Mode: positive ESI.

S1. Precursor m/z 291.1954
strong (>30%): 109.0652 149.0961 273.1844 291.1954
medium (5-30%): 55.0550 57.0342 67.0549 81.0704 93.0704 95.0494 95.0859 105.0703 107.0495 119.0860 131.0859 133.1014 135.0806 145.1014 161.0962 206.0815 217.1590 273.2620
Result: Composition C18H27O3+; not identified further. Elutes at 5.1 min.
Annotated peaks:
  55.0550 = C4H7+
  57.0342 = C3H5O+
  67.0549 = C5H7+
  81.0704 = C6H9+
  93.0704 = C7H9+ loss of C11H18O3
  95.0494 = C6H7O+ loss of C12H20O2
  95.0859 = C7H11+ loss of C11H16O3
  105.0703 = C8H9+ loss of C10H18O3
  107.0495 = C7H7O+ loss of C11H20O2
  109.0652 = C7H9O+ loss of C11H18O2
  119.0860 = C9H11+ loss of C9H16O3
  131.0859 = C10H11+ loss of C8H16O3
  133.1014 = C10H13+ loss of C8H14O3
  135.0806 = C9H11O+ loss of C9H16O2
  145.1014 = C11H13+ loss of C7H14O3
  149.0961 = C10H13O+ loss of C8H14O2
  161.0962 = C11H13O+ loss of C7H14O2
  217.1590 = C15H21O+ loss of C3H6O2
  291.1954 = C18H27O3+ (precursor)

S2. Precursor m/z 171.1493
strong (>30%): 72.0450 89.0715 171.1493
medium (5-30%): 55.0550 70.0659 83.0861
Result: Ion C9H19N2O+, likely [M+H]+ of C9H18N2O; structure open. Elutes at 5.2 min.
Annotated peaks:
  55.0550 = C4H7+ loss of C5H12N2O
  70.0659 = C4H8N+ loss of C5H11NO
  72.0450 = C3H6NO+ loss of C6H13N
  83.0861 = C6H11+ loss of C3H8N2O
  89.0715 = C3H9N2O+ loss of C6H10
  171.1493 = C9H19N2O+ (precursor)
Ranked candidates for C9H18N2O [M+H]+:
  3-Cyclohexyl-1,1-dimethylurea, CN(C)C(=O)NC1CCCCC1 (0.50)
  none of these (0.50)

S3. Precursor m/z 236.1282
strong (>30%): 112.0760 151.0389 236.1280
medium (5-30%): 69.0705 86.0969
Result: Ion C13H18NO3+, likely [M+H]+ of C13H17NO3; structure open. Likely class: Piperidines. Elutes at 5.1 min.
Annotated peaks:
  69.0705 = C5H9+ loss of C8H9NO3
  86.0969 = C5H12N+ loss of C8H6O3
  112.0760 = C6H10NO+ loss of C7H8O2
  151.0389 = C8H7O3+ loss of C5H11N
  236.1280 = C13H18NO3+ (precursor)
Ranked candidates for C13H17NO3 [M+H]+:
  (4-hydroxy-3-methoxyphenyl)-piperidin-1-ylmethanone, COc1cc(C(=O)N2CCCCC2)ccc1O (in silico) (0.19)
  none of these (0.81)

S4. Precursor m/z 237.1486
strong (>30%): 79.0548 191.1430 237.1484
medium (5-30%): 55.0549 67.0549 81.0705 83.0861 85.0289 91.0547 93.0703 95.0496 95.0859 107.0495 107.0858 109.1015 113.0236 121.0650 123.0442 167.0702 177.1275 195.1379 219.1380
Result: Composition C14H21O3+; not identified further. Elutes at 5.6 min.
Annotated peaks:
  55.0549 = C4H7+ loss of C10H14O3
  67.0549 = C5H7+ loss of C9H14O3
  79.0548 = C6H7+ loss of C8H14O3
  81.0705 = C6H9+ loss of C8H12O3
  83.0861 = C6H11+ loss of C8H10O3
  85.0289 = C4H5O2+ loss of C10H16O
  91.0547 = C7H7+ loss of C7H14O3
  93.0703 = C7H9+ loss of C7H12O3
  95.0496 = C6H7O+ loss of C8H14O2
  95.0859 = C7H11+ loss of C7H10O3
  107.0495 = C7H7O+ loss of C7H14O2
  107.0858 = C8H11+ loss of C6H10O3
  109.1015 = C8H13+ loss of C6H8O3
  113.0236 = C5H5O3+ loss of C9H16
  121.0650 = C8H9O+ loss of C6H12O2
  123.0442 = C7H7O2+ loss of C7H14O
  167.0702 = C9H11O3+ loss of C5H10
  177.1275 = C12H17O+ loss of C2H4O2
  191.1430 = C13H19O+ loss of CH2O2
  195.1379 = C12H19O2+ loss of C2H2O
  219.1380 = C14H19O2+ loss of H2O
  237.1484 = C14H21O3+ (precursor)

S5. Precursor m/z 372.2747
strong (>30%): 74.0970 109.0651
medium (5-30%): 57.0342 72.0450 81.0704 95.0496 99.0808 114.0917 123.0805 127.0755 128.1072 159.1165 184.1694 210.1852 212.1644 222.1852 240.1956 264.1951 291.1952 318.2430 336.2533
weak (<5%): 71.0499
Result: Ion C20H38NO5+, likely [M+H]+ of C20H37NO5; structure open. Elutes at 5.4 min.
Annotated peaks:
  57.0342 = C3H5O+
  71.0499 = C4H7O+
  72.0450 = C3H6NO+
  74.0970 = C4H12N+
  81.0704 = C6H9+
  95.0496 = C6H7O+
  99.0808 = C6H11O+
  109.0651 = C7H9O+
  114.0917 = C6H12NO+
  123.0805 = C8H11O+
  127.0755 = C7H11O2+
  128.1072 = C7H14NO+
  159.1165 = C12H15+
  184.1694 = C11H22NO+ loss of C9H16O4
  210.1852 = C13H24NO+ loss of C7H14O4
  212.1644 = C12H22NO2+ loss of C8H16O3
  222.1852 = C14H24NO+ loss of C6H14O4
  240.1956 = C14H26NO2+ loss of C6H12O3
  318.2430 = C20H32NO2+ loss of 3 H2O

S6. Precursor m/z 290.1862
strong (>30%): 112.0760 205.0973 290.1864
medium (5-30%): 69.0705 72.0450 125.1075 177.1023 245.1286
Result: Formula only (level 4): ion C16H24N3O2+; adduct uncertain. Elutes at 5.6 min.
Annotated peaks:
  69.0705 = C5H9+
  72.0450 = C3H6NO+
  112.0760 = C6H10NO+ loss of C10H14N2O
  125.1075 = C7H13N2+ loss of C9H11NO2
  177.1023 = C10H13N2O+ loss of C6H11NO
  205.0973 = C11H13N2O2+ loss of C5H11N
  245.1286 = C14H17N2O2+ loss of C2H7N
  290.1864 = C16H24N3O2+ (precursor)

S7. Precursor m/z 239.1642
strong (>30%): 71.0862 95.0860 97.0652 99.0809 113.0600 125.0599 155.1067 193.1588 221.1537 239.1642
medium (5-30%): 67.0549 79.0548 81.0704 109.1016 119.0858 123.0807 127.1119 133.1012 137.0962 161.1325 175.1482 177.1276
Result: Composition C14H23O3+; not identified further. Elutes at 5.3 min.
Annotated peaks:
  67.0549 = C5H7+ loss of C9H16O3
  71.0862 = C5H11+ loss of C9H12O3
  79.0548 = C6H7+ loss of C8H16O3
  81.0704 = C6H9+ loss of C8H14O3
  95.0860 = C7H11+ loss of C7H12O3
  97.0652 = C6H9O+ loss of C8H14O2
  99.0809 = C6H11O+ loss of C8H12O2
  109.1016 = C8H13+ loss of C6H10O3
  113.0600 = C6H9O2+ loss of C8H14O
  119.0858 = C9H11+ loss of C5H12O3
  123.0807 = C8H11O+ loss of C6H12O2
  125.0599 = C7H9O2+ loss of C7H14O
  127.1119 = C8H15O+ loss of C6H8O2
  133.1012 = C10H13+ loss of C4H10O3
  137.0962 = C9H13O+ loss of C5H10O2
  155.1067 = C9H15O2+ loss of C5H8O
  161.1325 = C12H17+ loss of C2H6O3
  175.1482 = C13H19+ loss of CH2O2 + H2O
  177.1276 = C12H17O+ loss of C2H6O2
  193.1588 = C13H21O+ loss of CH2O2
  221.1537 = C14H21O2+ loss of H2O
  239.1642 = C14H23O3+ (precursor)
Ranked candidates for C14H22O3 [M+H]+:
  3,4-Dimethyl-5-pentyl-2-furanpropanoic acid, CCCCCc1oc(CCC(=O)O)c(C)c1C (0.07)
  none of these (0.93)

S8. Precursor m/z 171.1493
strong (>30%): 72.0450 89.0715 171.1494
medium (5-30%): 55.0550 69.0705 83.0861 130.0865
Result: Ion C9H19N2O+, likely [M+H]+ of C9H18N2O; structure open. Elutes at 5.3 min.
Annotated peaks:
  55.0550 = C4H7+ loss of C5H12N2O
  69.0705 = C5H9+ loss of C4H10N2O
  72.0450 = C3H6NO+ loss of C6H13N
  83.0861 = C6H11+ loss of C3H8N2O
  89.0715 = C3H9N2O+ loss of C6H10
  171.1494 = C9H19N2O+ (precursor)
Ranked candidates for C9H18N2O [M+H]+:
  3-Cyclohexyl-1,1-dimethylurea, CN(C)C(=O)NC1CCCCC1 (0.49)
  none of these (0.51)

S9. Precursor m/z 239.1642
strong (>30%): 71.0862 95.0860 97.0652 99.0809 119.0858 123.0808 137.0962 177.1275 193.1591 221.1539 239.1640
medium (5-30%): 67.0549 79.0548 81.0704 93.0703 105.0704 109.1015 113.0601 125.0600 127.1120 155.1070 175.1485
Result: Composition C14H23O3+; not identified further. Elutes at 5.5 min.
Annotated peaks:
  67.0549 = C5H7+ loss of C9H16O3
  71.0862 = C5H11+ loss of C9H12O3
  79.0548 = C6H7+ loss of C8H16O3
  81.0704 = C6H9+ loss of C8H14O3
  93.0703 = C7H9+ loss of C7H14O3
  95.0860 = C7H11+ loss of C7H12O3
  97.0652 = C6H9O+ loss of C8H14O2
  99.0809 = C6H11O+ loss of C8H12O2
  105.0704 = C8H9+ loss of C6H14O3
  109.1015 = C8H13+ loss of C6H10O3
  113.0601 = C6H9O2+ loss of C8H14O
  119.0858 = C9H11+ loss of C5H12O3
  123.0808 = C8H11O+ loss of C6H12O2
  125.0600 = C7H9O2+ loss of C7H14O
  127.1120 = C8H15O+ loss of C6H8O2
  137.0962 = C9H13O+ loss of C5H10O2
  155.1070 = C9H15O2+ loss of C5H8O
  175.1485 = C13H19+ loss of CH2O2 + H2O
  177.1275 = C12H17O+ loss of C2H6O2
  193.1591 = C13H21O+ loss of CH2O2
  221.1539 = C14H21O2+ loss of H2O
  239.1640 = C14H23O3+ (precursor)

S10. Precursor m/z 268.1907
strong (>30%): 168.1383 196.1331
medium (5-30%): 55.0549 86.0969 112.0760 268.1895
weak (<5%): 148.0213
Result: Composition C15H26NO3+; not identified further. Elutes at 5.5 min.
Annotated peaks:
  55.0549 = C4H7+
  86.0969 = C5H12N+ loss of C10H14O3
  112.0760 = C6H10NO+ loss of C9H16O2
  168.1383 = C10H18NO+ loss of C5H8O2
  196.1331 = C11H18NO2+ loss of C4H8O
  268.1895 = C15H26NO3+ (precursor)

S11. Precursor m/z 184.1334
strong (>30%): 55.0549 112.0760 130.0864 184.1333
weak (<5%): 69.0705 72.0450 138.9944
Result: Composition C10H18NO2+; not identified further. Elutes at 5.4 min.
Annotated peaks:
  55.0549 = C4H7+ loss of C6H11NO2
  69.0705 = C5H9+ loss of C5H9NO2
  72.0450 = C3H6NO+ loss of C7H12O
  112.0760 = C6H10NO+ loss of C4H8O
  130.0864 = C6H12NO2+ loss of C4H6
  184.1333 = C10H18NO2+ (precursor)

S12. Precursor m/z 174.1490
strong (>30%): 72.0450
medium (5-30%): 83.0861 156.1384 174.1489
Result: Ion C9H20NO2+, likely [M+H]+ of C9H19NO2; structure open. Elutes at 5.2 min.
Annotated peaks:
  72.0450 = C3H6NO+ loss of C6H14O
  83.0861 = C6H11+ loss of C3H9NO2
  156.1384 = C9H18NO+ loss of H2O
  174.1489 = C9H20NO2+ (precursor)

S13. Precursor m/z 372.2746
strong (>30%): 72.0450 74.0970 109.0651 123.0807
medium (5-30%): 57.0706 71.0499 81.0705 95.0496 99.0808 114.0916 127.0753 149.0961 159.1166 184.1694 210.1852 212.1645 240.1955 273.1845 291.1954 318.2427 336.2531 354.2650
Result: Ion C20H38NO5+, likely [M+H]+ of C20H37NO5; structure open. Elutes at 5.6 min.
Annotated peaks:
  57.0706 = C4H9+
  71.0499 = C4H7O+
  72.0450 = C3H6NO+
  74.0970 = C4H12N+
  81.0705 = C6H9+
  95.0496 = C6H7O+
  99.0808 = C6H11O+
  109.0651 = C7H9O+
  114.0916 = C6H12NO+
  123.0807 = C8H11O+
  127.0753 = C7H11O2+
  149.0961 = C10H13O+
  159.1166 = C12H15+
  184.1694 = C11H22NO+ loss of C9H16O4
  210.1852 = C13H24NO+ loss of C7H14O4
  212.1645 = C12H22NO2+ loss of C8H16O3
  354.2650 = C20H36NO4+ loss of H2O

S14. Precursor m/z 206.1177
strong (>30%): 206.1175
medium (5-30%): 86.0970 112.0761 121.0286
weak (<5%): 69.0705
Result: Ion C12H16NO2+, likely [M+H]+ of C12H15NO2; structure open. Elutes at 5.3 min.
Annotated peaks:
  69.0705 = C5H9+ loss of C7H7NO2
  86.0970 = C5H12N+ loss of C7H4O2
  112.0761 = C6H10NO+ loss of C6H6O
  121.0286 = C7H5O2+ loss of C5H11N
  206.1175 = C12H16NO2+ (precursor)
Ranked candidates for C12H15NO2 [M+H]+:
  (2-hydroxyphenyl)-piperidin-1-ylmethanone, O=C(c1ccccc1O)N1CCCCC1 (0.36)
  none of these (0.64)

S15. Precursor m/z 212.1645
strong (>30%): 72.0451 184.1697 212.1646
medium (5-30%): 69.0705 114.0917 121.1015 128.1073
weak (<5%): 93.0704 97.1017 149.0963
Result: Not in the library, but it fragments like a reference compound (CN(C)C(=O)CCCCCCCCCO) offset by -4.0313 = -H4. Ion C12H22NO2+, neutral C12H21NO2. The scaffold is a hypothesis. Elutes at 5.6 min.
Annotated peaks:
  69.0705 = C5H9+ loss of C7H13NO2
  72.0451 = C3H6NO+ loss of C9H16O
  93.0704 = C7H9+ loss of C5H13NO2
  114.0917 = C6H12NO+ loss of C6H10O
  128.1073 = C7H14NO+ loss of C5H8O
  149.0963 = C10H13O+ loss of C2H9NO
  212.1646 = C12H22NO2+ (precursor)

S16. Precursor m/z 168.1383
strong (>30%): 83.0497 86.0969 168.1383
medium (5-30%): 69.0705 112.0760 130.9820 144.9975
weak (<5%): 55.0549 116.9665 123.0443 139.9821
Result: Composition C10H18NO+; not identified further. Possibly formed in the source. Elutes at 5.5 min.
Annotated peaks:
  55.0549 = C4H7+ loss of C6H11NO
  69.0705 = C5H9+ loss of C5H9NO
  83.0497 = C5H7O+ loss of C5H11N
  86.0969 = C5H12N+ loss of C5H6O
  112.0760 = C6H10NO+ loss of C4H8
  168.1383 = C10H18NO+ (precursor)

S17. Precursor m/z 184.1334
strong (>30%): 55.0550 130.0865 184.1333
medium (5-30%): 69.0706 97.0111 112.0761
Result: Composition C10H18NO2+; not identified further. Elutes at 5.2 min.
Annotated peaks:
  55.0550 = C4H7+ loss of C6H11NO2
  69.0706 = C5H9+ loss of C5H9NO2
  112.0761 = C6H10NO+ loss of C4H8O
  130.0865 = C6H12NO2+ loss of C4H6
  184.1333 = C10H18NO2+ (precursor)

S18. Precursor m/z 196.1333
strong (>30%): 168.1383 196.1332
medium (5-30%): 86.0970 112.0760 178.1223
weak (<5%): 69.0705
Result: Composition C11H18NO2+; not identified further. Elutes at 5.5 min.
Annotated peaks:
  69.0705 = C5H9+ loss of C6H9NO2
  86.0970 = C5H12N+ loss of C6H6O2
  112.0760 = C6H10NO+ loss of C5H8O
  168.1383 = C10H18NO+ loss of CO
  178.1223 = C11H16NO+ loss of H2O
  196.1332 = C11H18NO2+ (precursor)

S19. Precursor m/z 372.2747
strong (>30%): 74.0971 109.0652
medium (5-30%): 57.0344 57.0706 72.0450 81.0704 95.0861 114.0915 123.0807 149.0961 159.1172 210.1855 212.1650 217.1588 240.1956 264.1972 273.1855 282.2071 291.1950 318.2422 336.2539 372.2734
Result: Ion C20H38NO5+, likely [M+H]+ of C20H37NO5; structure open. Elutes at 5.2 min.
Annotated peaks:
  57.0344 = C3H5O+
  57.0706 = C4H9+
  72.0450 = C3H6NO+
  74.0971 = C4H12N+
  81.0704 = C6H9+
  95.0861 = C7H11+
  109.0652 = C7H9O+
  114.0915 = C6H12NO+
  123.0807 = C8H11O+
  149.0961 = C10H13O+
  159.1172 = C12H15+
  210.1855 = C13H24NO+ loss of C7H14O4
  212.1650 = C12H22NO2+ loss of C8H16O3
  273.1855 = C18H25O2+ loss of C2H13NO3
  282.2071 = C16H28NO3+ loss of C4H10O2
  336.2539 = C20H34NO3+ loss of 2 H2O
  372.2734 = C20H38NO5+ (precursor)

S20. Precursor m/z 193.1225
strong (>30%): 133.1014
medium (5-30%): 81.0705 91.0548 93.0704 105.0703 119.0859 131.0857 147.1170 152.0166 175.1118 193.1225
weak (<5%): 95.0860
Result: Composition C12H17O2+; not identified further. Elutes at 5.2 min.
Annotated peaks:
  81.0705 = C6H9+ loss of C6H8O2
  91.0548 = C7H7+ loss of C5H10O2
  93.0704 = C7H9+ loss of C5H8O2
  95.0860 = C7H11+ loss of C5H6O2
  105.0703 = C8H9+ loss of C4H8O2
  119.0859 = C9H11+ loss of C3H6O2
  131.0857 = C10H11+ loss of C2H6O2
  133.1014 = C10H13+ loss of C2H4O2
  147.1170 = C11H15+ loss of CH2O2
  175.1118 = C12H15O+ loss of H2O
  193.1225 = C12H17O2+ (precursor)

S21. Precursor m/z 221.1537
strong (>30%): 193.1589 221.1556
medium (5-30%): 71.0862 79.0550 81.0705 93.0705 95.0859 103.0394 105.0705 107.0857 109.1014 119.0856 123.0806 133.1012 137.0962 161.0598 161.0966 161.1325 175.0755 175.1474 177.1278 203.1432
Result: Composition C14H21O2+; not identified further. Elutes at 5.5 min.
Annotated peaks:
  71.0862 = C5H11+ loss of C9H10O2
  79.0550 = C6H7+ loss of C8H14O2
  81.0705 = C6H9+ loss of C8H12O2
  93.0705 = C7H9+ loss of C7H12O2
  95.0859 = C7H11+ loss of C7H10O2
  105.0705 = C8H9+ loss of C6H12O2
  107.0857 = C8H11+ loss of C6H10O2
  109.1014 = C8H13+ loss of C6H8O2
  119.0856 = C9H11+ loss of C5H10O2
  123.0806 = C8H11O+ loss of C6H10O
  133.1012 = C10H13+ loss of C4H8O2
  137.0962 = C9H13O+ loss of C5H8O
  161.0966 = C11H13O+ loss of C3H8O
  161.1325 = C12H17+ loss of C2H4O2
  177.1278 = C12H17O+ loss of C2H4O
  193.1589 = C13H21O+ loss of CO
  203.1432 = C14H19O+ loss of H2O
  221.1556 = C14H21O2+ (precursor)

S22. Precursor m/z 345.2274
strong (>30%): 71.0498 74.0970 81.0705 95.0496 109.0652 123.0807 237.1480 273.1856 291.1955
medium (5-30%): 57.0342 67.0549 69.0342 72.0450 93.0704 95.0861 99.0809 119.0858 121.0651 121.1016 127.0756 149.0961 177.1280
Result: Ion C18H33O6+, likely [M+H]+ of C18H32O6; structure open. Elutes at 5.4 min.
Annotated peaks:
  57.0342 = C3H5O+
  67.0549 = C5H7+
  69.0342 = C4H5O+
  71.0498 = C4H7O+
  81.0705 = C6H9+
  93.0704 = C7H9+
  95.0496 = C6H7O+
  95.0861 = C7H11+
  99.0809 = C6H11O+
  109.0652 = C7H9O+
  119.0858 = C9H11+
  121.0651 = C8H9O+
  121.1016 = C9H13+
  123.0807 = C8H11O+
  127.0756 = C7H11O2+
  149.0961 = C10H13O+ loss of C8H20O5
  177.1280 = C12H17O+ loss of C6H16O5
  273.1856 = C18H25O2+ loss of H8O4
  291.1955 = C18H27O3+ loss of 3 H2O
Ranked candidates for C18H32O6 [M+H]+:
  delta14-9-PhytoF, CCC(O)C=CC(O)C1CC(O)C(CCCCCCCC(=O)O)O1 (0.08)
  FA 18:2+4O, CCC(O)C1CC(O)C(C=CC(O)CCCCCCCC(=O)O)O1 (0.05)
  delta14-10-PhytoF, CCC(O)C=CC1OC(C(O)CCCCCCCC(=O)O)CC1O (0.04)
  none of these (0.83)

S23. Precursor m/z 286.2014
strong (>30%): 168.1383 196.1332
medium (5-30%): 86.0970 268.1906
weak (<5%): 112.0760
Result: Composition C15H28NO4+; not identified further. Elutes at 5.5 min.
Annotated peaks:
  86.0970 = C5H12N+
  112.0760 = C6H10NO+ loss of C9H18O3
  168.1383 = C10H18NO+ loss of C5H10O3
  196.1332 = C11H18NO2+ loss of C4H10O2
  268.1906 = C15H26NO3+ loss of H2O

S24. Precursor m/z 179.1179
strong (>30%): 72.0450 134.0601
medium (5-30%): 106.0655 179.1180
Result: Composition C10H15N2O+; not identified further. Elutes at 5.6 min.
Annotated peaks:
  72.0450 = C3H6NO+ loss of C7H9N
  106.0655 = C7H8N+ loss of C3H7NO
  134.0601 = C8H8NO+ loss of C2H7N
  179.1180 = C10H15N2O+ (precursor)

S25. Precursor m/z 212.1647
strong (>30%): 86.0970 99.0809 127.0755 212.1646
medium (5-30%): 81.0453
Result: Composition C12H22NO2+; not identified further. Elutes at 5.3 min.
Annotated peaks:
  86.0970 = C5H12N+ loss of C7H10O2
  99.0809 = C6H11O+ loss of C6H11NO
  127.0755 = C7H11O2+ loss of C5H11N
  212.1646 = C12H22NO2+ (precursor)

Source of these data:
Instrument: Q Exactive HF
Preparation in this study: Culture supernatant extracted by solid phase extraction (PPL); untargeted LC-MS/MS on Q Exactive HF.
Material: culture supernatant
Extract: solid phase extraction (PPL)
Data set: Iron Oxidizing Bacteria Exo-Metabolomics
